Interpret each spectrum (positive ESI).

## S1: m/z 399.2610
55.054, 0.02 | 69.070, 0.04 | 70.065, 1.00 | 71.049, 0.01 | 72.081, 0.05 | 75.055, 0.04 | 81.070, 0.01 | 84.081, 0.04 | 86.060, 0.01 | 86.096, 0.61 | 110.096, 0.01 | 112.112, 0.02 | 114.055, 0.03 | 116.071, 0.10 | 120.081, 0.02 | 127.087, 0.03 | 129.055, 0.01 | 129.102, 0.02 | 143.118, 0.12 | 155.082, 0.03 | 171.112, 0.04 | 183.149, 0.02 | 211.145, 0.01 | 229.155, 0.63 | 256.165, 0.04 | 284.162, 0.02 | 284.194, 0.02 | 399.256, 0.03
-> Ion C19H35N4O5+, likely [M+H]+ of C19H34N4O5; structure open. Class: Polypeptides. Retention time: 4.3 min.
Possible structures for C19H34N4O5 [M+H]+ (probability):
- CCC(C)C(NC(=O)CN)C(=O)NC(C(=O)N1CCCC1C(=O)O)C(C)CC (in silico), p=7%
- CCC(C)C(NC(=O)CN)C(=O)NC(CC(C)C)C(=O)N1CCCC1C(=O)O (in silico), p=6%
- none of these, p=87%
Peak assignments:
- 399.256 C19H35N4O5+ (precursor)
- 229.155 C11H21N2O3+
- 171.112 C8H15N2O2+
- 143.118 C7H15N2O+
- 116.071 C5H10NO2+
- 86.096 C5H12N+
- 72.081 C4H10N+
- 70.065 C4H8N+

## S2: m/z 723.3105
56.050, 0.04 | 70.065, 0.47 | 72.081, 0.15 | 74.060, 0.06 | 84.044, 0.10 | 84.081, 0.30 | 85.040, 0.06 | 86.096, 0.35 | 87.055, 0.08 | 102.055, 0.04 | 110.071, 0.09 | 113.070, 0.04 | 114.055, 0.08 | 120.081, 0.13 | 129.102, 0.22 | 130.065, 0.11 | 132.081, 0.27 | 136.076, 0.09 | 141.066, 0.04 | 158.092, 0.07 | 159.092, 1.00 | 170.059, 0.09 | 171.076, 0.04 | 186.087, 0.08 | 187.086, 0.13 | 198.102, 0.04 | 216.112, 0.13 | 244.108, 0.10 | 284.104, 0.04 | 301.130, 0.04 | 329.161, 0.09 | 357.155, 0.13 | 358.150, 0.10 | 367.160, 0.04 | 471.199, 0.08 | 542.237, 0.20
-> Ion C34H43N8O10+, likely [M+H]+ of C34H42N8O10; structure open. Retention time: 4.3 min.
Possible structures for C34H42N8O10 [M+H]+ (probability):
- CC(=O)NC(C)C(=O)NCC(=O)NC(Cc1c[nH]c2ccccc12)C(=O)NC(CC(N)=O)C(=O)NC(C)C(=O)NC(Cc1ccc(O)cc1)C(=O)O (in silico), p=15%
- none of these, p=85%
Peak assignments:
- 329.161 C17H21N4O3+
- 244.108 C13H14N3O2+
- 216.112 C12H14N3O+
- 198.102 C12H12N3+
- 187.086 C11H11N2O+
- 186.087 C7H12N3O3+
- 170.059 C11H8NO+
- 159.092 C10H11N2+
- 158.092 C6H12N3O2+
- 141.066 C6H9N2O2+
- 136.076 C8H10NO+
- 132.081 C9H10N+
- 130.065 C9H8N+
- 129.102 C6H13N2O+
- 120.081 C8H10N+
- 114.055 C5H8NO2+
- 110.071 C5H8N3+
- 102.055 C4H8NO2+
- 87.055 C3H7N2O+
- 86.096 C5H12N+
- 85.040 C3H5N2O+
- 84.081 C5H10N+
- 84.044 C4H6NO+
- 74.060 C3H8NO+
- 72.081 C4H10N+
- 70.065 C4H8N+

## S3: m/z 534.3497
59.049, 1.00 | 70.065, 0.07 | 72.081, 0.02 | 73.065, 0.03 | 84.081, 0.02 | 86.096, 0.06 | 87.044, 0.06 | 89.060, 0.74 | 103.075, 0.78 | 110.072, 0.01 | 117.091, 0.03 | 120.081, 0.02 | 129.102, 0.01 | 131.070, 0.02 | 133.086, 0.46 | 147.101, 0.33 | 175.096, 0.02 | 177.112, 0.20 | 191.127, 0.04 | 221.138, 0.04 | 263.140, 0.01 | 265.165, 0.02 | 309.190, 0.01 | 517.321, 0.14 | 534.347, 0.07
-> The ion is C23H52NO12+. Retention time: 4.6 min.
Peak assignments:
- 534.347 C23H52NO12+ (precursor)
- 517.321 C23H49O12+
- 221.138 C10H21O5+
- 177.112 C8H17O4+
- 147.101 C7H15O3+
- 133.086 C6H13O3+
- 103.075 C5H11O2+
- 89.060 C4H9O2+
- 87.044 C4H7O2+
- 59.049 C3H7O+

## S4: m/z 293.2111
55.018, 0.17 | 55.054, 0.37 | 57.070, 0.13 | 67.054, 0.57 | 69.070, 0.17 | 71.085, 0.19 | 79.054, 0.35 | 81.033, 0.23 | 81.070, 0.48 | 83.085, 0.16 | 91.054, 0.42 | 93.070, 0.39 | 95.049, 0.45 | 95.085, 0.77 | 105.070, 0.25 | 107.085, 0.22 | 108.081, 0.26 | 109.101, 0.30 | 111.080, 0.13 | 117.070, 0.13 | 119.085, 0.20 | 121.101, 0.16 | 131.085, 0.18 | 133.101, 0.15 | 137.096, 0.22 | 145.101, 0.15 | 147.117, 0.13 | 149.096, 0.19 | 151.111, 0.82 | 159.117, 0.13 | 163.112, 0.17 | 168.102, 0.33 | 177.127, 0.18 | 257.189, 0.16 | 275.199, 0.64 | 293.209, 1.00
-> Unknown. Retention time: 5.1 min.

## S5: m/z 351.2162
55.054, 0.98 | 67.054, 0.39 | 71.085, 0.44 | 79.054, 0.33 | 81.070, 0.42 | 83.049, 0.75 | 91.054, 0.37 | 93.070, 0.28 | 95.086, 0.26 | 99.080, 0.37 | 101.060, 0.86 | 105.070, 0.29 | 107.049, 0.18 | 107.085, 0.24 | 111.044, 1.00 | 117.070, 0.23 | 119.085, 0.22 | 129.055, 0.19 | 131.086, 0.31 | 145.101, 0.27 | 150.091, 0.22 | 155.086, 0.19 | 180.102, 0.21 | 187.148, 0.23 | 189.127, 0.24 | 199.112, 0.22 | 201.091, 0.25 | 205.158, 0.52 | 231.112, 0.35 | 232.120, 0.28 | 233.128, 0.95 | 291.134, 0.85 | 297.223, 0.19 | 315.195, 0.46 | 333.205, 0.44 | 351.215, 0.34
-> The ion is C20H31O5+. Retention time: 5.3 min.
Possible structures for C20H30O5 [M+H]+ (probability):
- 15-dehydro-prostaglandin I2, CCCCCC(=O)C=CC1C(O)CC2OC(=CCCCC(=O)O)CC21, p=30%
- none of these, p=70%
Peak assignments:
- 351.215 C20H31O5+ (precursor)
- 333.205 C20H29O4+
- 315.195 C20H27O3+
- 205.158 C14H21O+
- 189.127 C13H17O+
- 187.148 C14H19+
- 155.086 C12H11+
- 145.101 C11H13+
- 131.086 C10H11+
- 129.055 C6H9O3+
- 119.085 C9H11+
- 117.070 C9H9+
- 111.044 C6H7O2+
- 107.085 C8H11+
- 107.049 C7H7O+
- 105.070 C8H9+
- 101.060 C5H9O2+
- 99.080 C6H11O+
- 95.086 C7H11+
- 93.070 C7H9+
- 91.054 C7H7+
- 83.049 C5H7O+
- 81.070 C6H9+
- 79.054 C6H7+
- 71.085 C5H11+
- 67.054 C5H7+
- 55.054 C4H7+

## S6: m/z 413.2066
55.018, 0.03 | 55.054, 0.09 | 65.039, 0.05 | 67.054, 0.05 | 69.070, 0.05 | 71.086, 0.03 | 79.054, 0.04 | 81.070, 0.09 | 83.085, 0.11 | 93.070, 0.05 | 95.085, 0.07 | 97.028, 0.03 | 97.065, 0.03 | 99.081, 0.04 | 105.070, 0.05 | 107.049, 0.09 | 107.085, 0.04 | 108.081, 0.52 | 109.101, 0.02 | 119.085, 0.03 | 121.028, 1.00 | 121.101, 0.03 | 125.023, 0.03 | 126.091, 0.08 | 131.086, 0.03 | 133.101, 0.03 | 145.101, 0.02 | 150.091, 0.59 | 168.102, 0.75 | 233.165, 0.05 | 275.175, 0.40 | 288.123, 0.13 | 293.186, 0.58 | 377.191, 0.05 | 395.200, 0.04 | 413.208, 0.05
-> The ion is C23H29N2O5+. Retention time: 5.5 min.
Peak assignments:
- 413.208 C23H29N2O5+ (precursor)
- 293.186 C16H25N2O3+
- 288.123 C16H18NO4+
- 275.175 C16H23N2O2+
- 233.165 C14H21N2O+
- 168.102 C9H14NO2+
- 150.091 C9H12NO+
- 126.091 C7H12NO+
- 121.028 C7H5O2+
- 108.081 C7H10N+
- 107.085 C8H11+
- 107.049 C7H7O+
- 105.070 C8H9+
- 95.085 C7H11+
- 93.070 C7H9+
- 83.085 C6H11+
- 81.070 C6H9+
- 79.054 C6H7+
- 69.070 C5H9+
- 67.054 C5H7+
- 65.039 C5H5+
- 55.054 C4H7+

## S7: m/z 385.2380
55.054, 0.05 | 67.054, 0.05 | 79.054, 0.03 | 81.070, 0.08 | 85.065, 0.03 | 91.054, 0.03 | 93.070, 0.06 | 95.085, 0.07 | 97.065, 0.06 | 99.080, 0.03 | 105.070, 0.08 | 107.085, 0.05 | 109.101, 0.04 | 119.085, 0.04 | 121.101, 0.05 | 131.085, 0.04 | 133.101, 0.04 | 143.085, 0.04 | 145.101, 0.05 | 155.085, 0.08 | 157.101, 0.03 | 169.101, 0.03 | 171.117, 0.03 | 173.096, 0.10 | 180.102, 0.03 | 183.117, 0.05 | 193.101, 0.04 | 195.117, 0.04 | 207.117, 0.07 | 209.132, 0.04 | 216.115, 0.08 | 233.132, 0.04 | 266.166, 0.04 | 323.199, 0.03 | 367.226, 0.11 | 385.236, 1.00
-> The ion is C24H33O4+. Retention time: 5.9 min.
Peak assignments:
- 385.236 C24H33O4+ (precursor)
- 367.226 C24H31O3+
- 323.199 C22H27O2+
- 266.166 C19H22O+•
- 216.115 C14H16O2+•
- 209.132 C16H17+
- 207.117 C16H15+
- 195.117 C15H15+
- 193.101 C15H13+
- 183.117 C14H15+
- 173.096 C12H13O+
- 171.117 C13H15+
- 169.101 C13H13+
- 157.101 C12H13+
- 155.085 C12H11+
- 145.101 C11H13+
- 143.085 C11H11+
- 133.101 C10H13+
- 131.085 C10H11+
- 121.101 C9H13+
- 119.085 C9H11+
- 109.101 C8H13+
- 107.085 C8H11+
- 105.070 C8H9+
- 99.080 C6H11O+
- 97.065 C6H9O+
- 95.085 C7H11+
- 93.070 C7H9+
- 91.054 C7H7+
- 85.065 C5H9O+
- 81.070 C6H9+
- 79.054 C6H7+
- 67.054 C5H7+
- 55.054 C4H7+

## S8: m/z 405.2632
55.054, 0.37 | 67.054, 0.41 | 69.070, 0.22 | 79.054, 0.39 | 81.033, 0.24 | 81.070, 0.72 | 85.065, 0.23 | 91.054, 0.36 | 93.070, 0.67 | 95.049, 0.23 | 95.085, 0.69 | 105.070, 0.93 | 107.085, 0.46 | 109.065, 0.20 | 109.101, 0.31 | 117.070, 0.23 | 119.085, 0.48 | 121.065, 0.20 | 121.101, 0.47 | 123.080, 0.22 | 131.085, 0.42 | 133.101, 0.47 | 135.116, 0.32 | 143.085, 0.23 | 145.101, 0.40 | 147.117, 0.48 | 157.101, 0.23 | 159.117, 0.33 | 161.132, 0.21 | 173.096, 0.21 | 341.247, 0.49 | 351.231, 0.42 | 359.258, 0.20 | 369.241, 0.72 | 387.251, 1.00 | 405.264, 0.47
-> The ion is C24H37O5+. Retention time: 6.0 min.
Peak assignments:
- 405.264 C24H37O5+ (precursor)
- 387.251 C24H35O4+
- 369.241 C24H33O3+
- 359.258 C23H35O3+
- 351.231 C24H31O2+
- 341.247 C23H33O2+
- 173.096 C12H13O+
- 161.132 C12H17+
- 159.117 C12H15+
- 157.101 C12H13+
- 147.117 C11H15+
- 145.101 C11H13+
- 143.085 C11H11+
- 135.116 C10H15+
- 133.101 C10H13+
- 131.085 C10H11+
- 123.080 C8H11O+
- 121.101 C9H13+
- 121.065 C8H9O+
- 119.085 C9H11+
- 117.070 C9H9+
- 109.101 C8H13+
- 109.065 C7H9O+
- 107.085 C8H11+
- 105.070 C8H9+
- 95.085 C7H11+
- 95.049 C6H7O+
- 93.070 C7H9+
- 91.054 C7H7+
- 85.065 C5H9O+
- 81.070 C6H9+
- 81.033 C5H5O+
- 79.054 C6H7+
- 69.070 C5H9+
- 67.054 C5H7+
- 55.054 C4H7+

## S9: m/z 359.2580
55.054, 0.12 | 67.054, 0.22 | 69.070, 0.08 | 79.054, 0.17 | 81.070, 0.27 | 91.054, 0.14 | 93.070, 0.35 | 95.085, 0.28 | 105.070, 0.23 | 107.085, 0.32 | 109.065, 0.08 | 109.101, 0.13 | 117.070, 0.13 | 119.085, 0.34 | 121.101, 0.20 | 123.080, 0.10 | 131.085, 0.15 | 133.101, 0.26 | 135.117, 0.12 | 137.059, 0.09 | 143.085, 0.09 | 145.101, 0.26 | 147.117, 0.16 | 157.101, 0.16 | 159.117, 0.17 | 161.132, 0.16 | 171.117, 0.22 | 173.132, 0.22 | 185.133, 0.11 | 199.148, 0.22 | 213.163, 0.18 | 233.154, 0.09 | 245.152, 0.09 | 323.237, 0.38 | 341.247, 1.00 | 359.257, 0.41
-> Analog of 9-acetyl-17-hydroxy-10,14-dimethyl-20-oxahexacyclo[11.9.0.0<2,10>.0<4,9>.0<14, 19>.0<19,21>]docosane (CC(=O)C12CCCCC1CC1C3CC4OC45CC(O)CCC5(C)C3CCC12C); mass difference -28.0313, -C2H4. That gives C23H34O3 ([M+H]+). The link is tentative. May be an in-source fragment of S8. Retention time: 6.0 min.
Peak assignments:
- 359.257 C23H35O3+ (precursor)
- 341.247 C23H33O2+
- 323.237 C23H31O+
- 199.148 C15H19+
- 185.133 C14H17+
- 173.132 C13H17+
- 171.117 C13H15+
- 161.132 C12H17+
- 159.117 C12H15+
- 157.101 C12H13+
- 147.117 C11H15+
- 145.101 C11H13+
- 143.085 C11H11+
- 135.117 C10H15+
- 133.101 C10H13+
- 131.085 C10H11+
- 123.080 C8H11O+
- 121.101 C9H13+
- 119.085 C9H11+
- 117.070 C9H9+
- 109.101 C8H13+
- 107.085 C8H11+
- 105.070 C8H9+
- 95.085 C7H11+
- 93.070 C7H9+
- 91.054 C7H7+
- 81.070 C6H9+
- 79.054 C6H7+
- 67.054 C5H7+

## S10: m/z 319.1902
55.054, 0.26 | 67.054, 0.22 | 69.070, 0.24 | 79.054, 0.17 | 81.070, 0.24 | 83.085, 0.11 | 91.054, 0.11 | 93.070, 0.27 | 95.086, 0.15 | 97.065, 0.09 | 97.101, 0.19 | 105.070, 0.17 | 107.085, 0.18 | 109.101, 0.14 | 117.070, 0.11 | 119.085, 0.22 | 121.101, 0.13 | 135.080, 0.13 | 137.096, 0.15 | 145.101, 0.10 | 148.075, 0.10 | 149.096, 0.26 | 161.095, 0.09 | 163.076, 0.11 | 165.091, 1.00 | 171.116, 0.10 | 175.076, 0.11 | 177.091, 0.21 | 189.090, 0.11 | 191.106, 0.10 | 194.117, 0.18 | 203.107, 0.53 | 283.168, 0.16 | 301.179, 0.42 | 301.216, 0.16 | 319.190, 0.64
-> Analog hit: FA 18:4;O | [M+H-H2O]+ | delta +43.9898 | +CO2. Ion formula C19H27O4+. Treat the relationship as a lead only. Retention time: 6.1 min.
Peak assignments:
- 319.190 C19H27O4+ (precursor)
- 301.179 C19H25O3+
- 203.107 C13H15O2+
- 191.106 C12H15O2+
- 189.090 C12H13O2+
- 177.091 C11H13O2+
- 175.076 C11H11O2+
- 171.116 C13H15+
- 165.091 C10H13O2+
- 163.076 C10H11O2+
- 149.096 C10H13O+
- 145.101 C11H13+
- 137.096 C9H13O+
- 135.080 C9H11O+
- 121.101 C9H13+
- 119.085 C9H11+
- 117.070 C9H9+
- 109.101 C8H13+
- 107.085 C8H11+
- 105.070 C8H9+
- 97.101 C7H13+
- 97.065 C6H9O+
- 95.086 C7H11+
- 93.070 C7H9+
- 91.054 C7H7+
- 83.085 C6H11+
- 81.070 C6H9+
- 79.054 C6H7+
- 69.070 C5H9+
- 67.054 C5H7+
- 55.054 C4H7+

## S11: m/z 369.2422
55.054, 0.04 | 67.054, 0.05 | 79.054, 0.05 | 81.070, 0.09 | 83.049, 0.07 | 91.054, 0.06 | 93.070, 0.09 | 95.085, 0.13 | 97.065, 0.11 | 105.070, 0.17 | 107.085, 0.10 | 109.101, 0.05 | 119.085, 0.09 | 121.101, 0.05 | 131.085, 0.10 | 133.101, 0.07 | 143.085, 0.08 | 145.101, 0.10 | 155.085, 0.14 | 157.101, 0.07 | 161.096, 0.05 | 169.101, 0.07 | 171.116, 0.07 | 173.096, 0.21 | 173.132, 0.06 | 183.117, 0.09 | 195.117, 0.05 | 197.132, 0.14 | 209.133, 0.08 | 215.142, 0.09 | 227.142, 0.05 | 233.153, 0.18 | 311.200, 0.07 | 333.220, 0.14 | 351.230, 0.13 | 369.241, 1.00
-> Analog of dydrogesterone (CC(=O)C1CCC2C3C=CC4=CC(=O)CCC4(C)C3CCC12C); mass difference +56.0262, +C3H4O. Likely C24H32O3, observed as [M+H]+. The scaffold is a hypothesis. Retention time: 6.2 min.
Peak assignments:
- 369.241 C24H33O3+ (precursor)
- 227.142 C16H19O+
- 215.142 C15H19O+
- 209.133 C16H17+
- 197.132 C15H17+
- 195.117 C15H15+
- 183.117 C14H15+
- 173.132 C13H17+
- 173.096 C12H13O+
- 171.116 C13H15+
- 169.101 C13H13+
- 161.096 C11H13O+
- 157.101 C12H13+
- 155.085 C12H11+
- 145.101 C11H13+
- 143.085 C11H11+
- 133.101 C10H13+
- 131.085 C10H11+
- 121.101 C9H13+
- 119.085 C9H11+
- 109.101 C8H13+
- 107.085 C8H11+
- 105.070 C8H9+
- 97.065 C6H9O+
- 95.085 C7H11+
- 93.070 C7H9+
- 91.054 C7H7+
- 83.049 C5H7O+
- 81.070 C6H9+
- 79.054 C6H7+
- 67.054 C5H7+

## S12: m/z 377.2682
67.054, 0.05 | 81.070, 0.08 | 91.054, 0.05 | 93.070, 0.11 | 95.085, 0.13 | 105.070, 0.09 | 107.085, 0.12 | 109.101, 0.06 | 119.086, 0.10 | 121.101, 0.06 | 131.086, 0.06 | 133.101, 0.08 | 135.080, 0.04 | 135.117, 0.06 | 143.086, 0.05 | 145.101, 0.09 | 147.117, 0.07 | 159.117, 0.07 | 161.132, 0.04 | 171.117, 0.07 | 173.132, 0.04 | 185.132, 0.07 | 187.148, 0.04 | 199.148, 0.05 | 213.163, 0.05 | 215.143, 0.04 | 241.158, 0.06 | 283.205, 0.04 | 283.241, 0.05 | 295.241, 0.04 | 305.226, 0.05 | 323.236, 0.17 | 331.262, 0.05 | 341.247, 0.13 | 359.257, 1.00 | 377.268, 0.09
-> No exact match. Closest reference: Deoxycholic acid, CC(CCC(=O)O)C1CCC2C3CCC4CC(O)CCC4(C)C3CC(O)C12C ([M+H-H2O]+ 375.2894), shifted by +1.9793 (+O -CH2). Ion formula C23H37O4+. Treat the relationship as a lead only. Retention time: 6.2 min.
Peak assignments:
- 377.268 C23H37O4+ (precursor)
- 359.257 C23H35O3+
- 341.247 C23H33O2+
- 323.236 C23H31O+
- 187.148 C14H19+
- 185.132 C14H17+
- 173.132 C13H17+
- 171.117 C13H15+
- 161.132 C12H17+
- 159.117 C12H15+
- 147.117 C11H15+
- 145.101 C11H13+
- 143.086 C11H11+
- 135.117 C10H15+
- 135.080 C9H11O+
- 133.101 C10H13+
- 131.086 C10H11+
- 121.101 C9H13+
- 119.086 C9H11+
- 109.101 C8H13+
- 107.085 C8H11+
- 105.070 C8H9+
- 95.085 C7H11+
- 93.070 C7H9+
- 91.054 C7H7+
- 81.070 C6H9+
- 67.054 C5H7+

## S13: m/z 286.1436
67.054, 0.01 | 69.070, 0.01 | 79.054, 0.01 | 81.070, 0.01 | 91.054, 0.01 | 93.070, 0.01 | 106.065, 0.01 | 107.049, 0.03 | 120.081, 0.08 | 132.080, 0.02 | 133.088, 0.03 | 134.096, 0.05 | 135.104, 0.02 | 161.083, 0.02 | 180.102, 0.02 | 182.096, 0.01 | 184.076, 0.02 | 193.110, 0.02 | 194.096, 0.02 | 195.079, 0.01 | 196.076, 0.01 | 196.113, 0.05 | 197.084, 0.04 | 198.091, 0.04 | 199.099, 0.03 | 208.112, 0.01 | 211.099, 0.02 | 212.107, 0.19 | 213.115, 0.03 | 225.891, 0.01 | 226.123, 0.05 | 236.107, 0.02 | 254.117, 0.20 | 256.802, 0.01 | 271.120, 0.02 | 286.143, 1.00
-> The ion is C17H20NO3+. Retention time: 6.3 min.
Peak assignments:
- 286.143 C17H20NO3+ (precursor)
- 271.120 C16H17NO3+•
- 254.117 C16H16NO2+
- 236.107 C16H14NO+
- 226.123 C15H16NO+
- 213.115 C14H15NO+•
- 212.107 C14H14NO+
- 208.112 C15H14N+
- 199.099 C13H13NO+•
- 198.091 C13H12NO+
- 197.084 C13H11NO+•
- 196.113 C14H14N+
- 196.076 C13H10NO+
- 195.079 C14H11O+
- 194.096 C14H12N+
- 184.076 C12H10NO+
- 182.096 C13H12N+
- 180.102 C10H14NO2+
- 161.083 C10H11NO+•
- 135.104 C9H13N+•
- 134.096 C9H12N+
- 132.080 C9H10N+
- 120.081 C8H10N+
- 107.049 C7H7O+
- 106.065 C7H8N+
- 91.054 C7H7+
- 81.070 C6H9+
- 79.054 C6H7+
- 69.070 C5H9+
- 67.054 C5H7+

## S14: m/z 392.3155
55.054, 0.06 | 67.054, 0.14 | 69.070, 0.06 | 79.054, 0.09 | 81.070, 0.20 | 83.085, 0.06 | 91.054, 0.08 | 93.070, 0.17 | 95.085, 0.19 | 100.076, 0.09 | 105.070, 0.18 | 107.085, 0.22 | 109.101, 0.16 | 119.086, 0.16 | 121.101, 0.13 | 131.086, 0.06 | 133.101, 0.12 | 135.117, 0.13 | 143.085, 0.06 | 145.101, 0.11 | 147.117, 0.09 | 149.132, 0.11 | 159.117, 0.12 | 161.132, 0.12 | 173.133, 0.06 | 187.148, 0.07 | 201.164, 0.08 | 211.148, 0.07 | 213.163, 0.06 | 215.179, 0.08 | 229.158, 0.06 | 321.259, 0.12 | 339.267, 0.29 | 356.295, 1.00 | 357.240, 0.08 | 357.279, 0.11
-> The ion is C24H42NO3+. Retention time: 6.4 min.
Peak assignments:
- 357.279 C24H37O2+
- 356.295 C24H38NO+
- 339.267 C24H35O+
- 321.259 C24H33+
- 215.179 C16H23+
- 213.163 C16H21+
- 211.148 C16H19+
- 201.164 C15H21+
- 187.148 C14H19+
- 173.133 C13H17+
- 161.132 C12H17+
- 159.117 C12H15+
- 149.132 C11H17+
- 147.117 C11H15+
- 145.101 C11H13+
- 143.085 C11H11+
- 135.117 C10H15+
- 133.101 C10H13+
- 131.086 C10H11+
- 121.101 C9H13+
- 119.086 C9H11+
- 109.101 C8H13+
- 107.085 C8H11+
- 105.070 C8H9+
- 100.076 C5H10NO+
- 95.085 C7H11+
- 93.070 C7H9+
- 91.054 C7H7+
- 83.085 C6H11+
- 81.070 C6H9+
- 79.054 C6H7+
- 69.070 C5H9+
- 67.054 C5H7+
- 55.054 C4H7+

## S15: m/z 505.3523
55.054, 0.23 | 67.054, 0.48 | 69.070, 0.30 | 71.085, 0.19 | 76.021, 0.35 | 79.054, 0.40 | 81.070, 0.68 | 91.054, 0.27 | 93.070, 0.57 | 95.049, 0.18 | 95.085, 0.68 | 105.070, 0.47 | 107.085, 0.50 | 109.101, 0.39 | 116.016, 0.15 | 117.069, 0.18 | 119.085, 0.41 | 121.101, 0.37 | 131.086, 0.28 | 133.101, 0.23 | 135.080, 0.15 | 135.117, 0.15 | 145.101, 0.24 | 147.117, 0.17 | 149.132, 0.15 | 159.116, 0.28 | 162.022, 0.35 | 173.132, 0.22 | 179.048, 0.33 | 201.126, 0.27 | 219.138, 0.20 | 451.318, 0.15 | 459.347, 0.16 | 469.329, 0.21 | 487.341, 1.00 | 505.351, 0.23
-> The ion is C30H49O6+. Retention time: 6.5 min.
Peak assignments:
- 505.351 C30H49O6+ (precursor)
- 487.341 C30H47O5+
- 469.329 C30H45O4+
- 459.347 C29H47O4+
- 451.318 C30H43O3+
- 219.138 C14H19O2+
- 179.048 C13H7O+
- 173.132 C13H17+
- 159.116 C12H15+
- 149.132 C11H17+
- 147.117 C11H15+
- 145.101 C11H13+
- 135.117 C10H15+
- 135.080 C9H11O+
- 133.101 C10H13+
- 131.086 C10H11+
- 121.101 C9H13+
- 119.085 C9H11+
- 117.069 C9H9+
- 109.101 C8H13+
- 107.085 C8H11+
- 105.070 C8H9+
- 95.085 C7H11+
- 95.049 C6H7O+
- 93.070 C7H9+
- 91.054 C7H7+
- 81.070 C6H9+
- 79.054 C6H7+
- 71.085 C5H11+
- 69.070 C5H9+
- 67.054 C5H7+
- 55.054 C4H7+

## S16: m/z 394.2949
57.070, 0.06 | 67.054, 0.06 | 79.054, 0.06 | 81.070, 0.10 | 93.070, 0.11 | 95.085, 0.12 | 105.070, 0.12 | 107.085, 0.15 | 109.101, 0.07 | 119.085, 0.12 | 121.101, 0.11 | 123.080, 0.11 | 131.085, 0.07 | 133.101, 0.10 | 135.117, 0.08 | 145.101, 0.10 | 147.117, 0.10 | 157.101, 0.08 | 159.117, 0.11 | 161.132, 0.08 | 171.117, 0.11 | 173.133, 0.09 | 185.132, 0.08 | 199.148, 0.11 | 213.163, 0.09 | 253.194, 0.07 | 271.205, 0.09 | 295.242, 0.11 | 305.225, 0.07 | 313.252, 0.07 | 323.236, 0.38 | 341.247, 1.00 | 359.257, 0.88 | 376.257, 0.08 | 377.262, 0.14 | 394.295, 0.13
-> Ion C23H40NO4+, likely [M+NH4]+ of C23H36O4; structure open. Retention time: 6.6 min.
Possible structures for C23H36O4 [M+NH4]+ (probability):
- Nor-3k, 7a-COOH, CC(CC(=O)O)C1CCC2C3C(O)CC4CC(=O)CCC4(C)C3CCC12C, p=10%
- CC(CC(=O)O)C1CCC2C3CC(O)C4CC(=O)CCC4(C)C3CCC12C, p=8%
- none of these, p=82%
Peak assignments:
- 394.295 C23H40NO4+ (precursor)
- 359.257 C23H35O3+
- 341.247 C23H33O2+
- 323.236 C23H31O+
- 313.252 C22H33O+
- 305.225 C23H29+
- 295.242 C22H31+
- 213.163 C16H21+
- 199.148 C15H19+
- 185.132 C14H17+
- 173.133 C13H17+
- 171.117 C13H15+
- 161.132 C12H17+
- 159.117 C12H15+
- 157.101 C12H13+
- 147.117 C11H15+
- 145.101 C11H13+
- 135.117 C10H15+
- 133.101 C10H13+
- 131.085 C10H11+
- 123.080 C8H11O+
- 121.101 C9H13+
- 119.085 C9H11+
- 109.101 C8H13+
- 107.085 C8H11+
- 105.070 C8H9+
- 95.085 C7H11+
- 93.070 C7H9+
- 81.070 C6H9+
- 79.054 C6H7+
- 67.054 C5H7+
- 57.070 C4H9+

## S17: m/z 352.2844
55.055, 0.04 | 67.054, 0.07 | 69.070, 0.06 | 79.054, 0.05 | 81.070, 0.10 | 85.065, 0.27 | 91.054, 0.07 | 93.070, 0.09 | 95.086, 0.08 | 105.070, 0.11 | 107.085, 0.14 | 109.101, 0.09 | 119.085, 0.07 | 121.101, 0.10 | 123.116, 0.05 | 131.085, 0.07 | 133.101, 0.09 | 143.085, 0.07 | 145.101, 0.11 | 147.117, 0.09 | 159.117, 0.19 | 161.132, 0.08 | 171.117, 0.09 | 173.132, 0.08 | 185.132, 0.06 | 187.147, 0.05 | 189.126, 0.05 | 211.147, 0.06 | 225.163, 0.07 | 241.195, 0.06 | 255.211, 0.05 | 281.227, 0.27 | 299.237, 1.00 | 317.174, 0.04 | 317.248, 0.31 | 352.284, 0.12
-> Ion C21H38NO3+, likely [M+NH4]+ of C21H34O3; structure open. Class: Steroids and steroid derivatives. Retention time: 6.7 min.
Possible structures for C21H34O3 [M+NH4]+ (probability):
- 5alpha-pregnan-3alpha,11beta-diol-20-one, CC(=O)C1CCC2C3CCC4CC(O)CCC4(C)C3C(O)CC12C, p=14%
- CC(=O)C1CCC2C3CC(O)C4CC(O)CCC4(C)C3CCC12C, p=10%
- 3alpha,12alpha-Dihydroxy-5beta-pregnan-20-one, CC(=O)C1CCC2C3CCC4CC(O)CCC4(C)C3CC(O)C12C, p=4%
- CC(=O)C1(O)CCC2C3CCC4CC(O)CCC4(C)C3CCC21C, p=4%
- none of these, p=68%
Peak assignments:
- 352.284 C21H38NO3+ (precursor)
- 317.248 C21H33O2+
- 299.237 C21H31O+
- 281.227 C21H29+
- 255.211 C19H27+
- 241.195 C18H25+
- 187.147 C14H19+
- 185.132 C14H17+
- 173.132 C13H17+
- 171.117 C13H15+
- 161.132 C12H17+
- 159.117 C12H15+
- 147.117 C11H15+
- 145.101 C11H13+
- 143.085 C11H11+
- 133.101 C10H13+
- 131.085 C10H11+
- 123.116 C9H15+
- 121.101 C9H13+
- 119.085 C9H11+
- 109.101 C8H13+
- 107.085 C8H11+
- 105.070 C8H9+
- 95.086 C7H11+
- 93.070 C7H9+
- 91.054 C7H7+
- 85.065 C5H9O+
- 81.070 C6H9+
- 79.054 C6H7+
- 69.070 C5H9+
- 67.054 C5H7+

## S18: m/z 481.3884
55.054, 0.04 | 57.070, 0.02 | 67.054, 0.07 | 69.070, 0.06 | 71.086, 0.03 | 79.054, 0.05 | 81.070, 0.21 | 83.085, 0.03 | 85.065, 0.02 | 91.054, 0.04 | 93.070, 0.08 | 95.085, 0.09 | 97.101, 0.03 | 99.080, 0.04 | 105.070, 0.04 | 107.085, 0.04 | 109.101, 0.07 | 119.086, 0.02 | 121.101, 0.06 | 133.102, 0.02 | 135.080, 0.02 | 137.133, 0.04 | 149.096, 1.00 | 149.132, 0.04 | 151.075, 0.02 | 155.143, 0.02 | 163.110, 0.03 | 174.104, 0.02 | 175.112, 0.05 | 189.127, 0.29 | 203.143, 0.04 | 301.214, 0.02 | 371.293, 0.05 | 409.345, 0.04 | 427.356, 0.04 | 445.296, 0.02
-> Best ion formula, uncertain: C29H53O5+. Retention time: 7.0 min.
Peak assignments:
- 427.356 C29H47O2+
- 409.345 C29H45O+
- 203.143 C14H19O+
- 189.127 C13H17O+
- 175.112 C12H15O+
- 149.096 C10H13O+
- 121.101 C9H13+
- 109.101 C8H13+
- 105.070 C8H9+
- 95.085 C7H11+
- 93.070 C7H9+
- 81.070 C6H9+
- 79.054 C6H7+
- 69.070 C5H9+
- 67.054 C5H7+

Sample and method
Sample origin: Mus musculus
Mass spectrometer: Q Exactive
Study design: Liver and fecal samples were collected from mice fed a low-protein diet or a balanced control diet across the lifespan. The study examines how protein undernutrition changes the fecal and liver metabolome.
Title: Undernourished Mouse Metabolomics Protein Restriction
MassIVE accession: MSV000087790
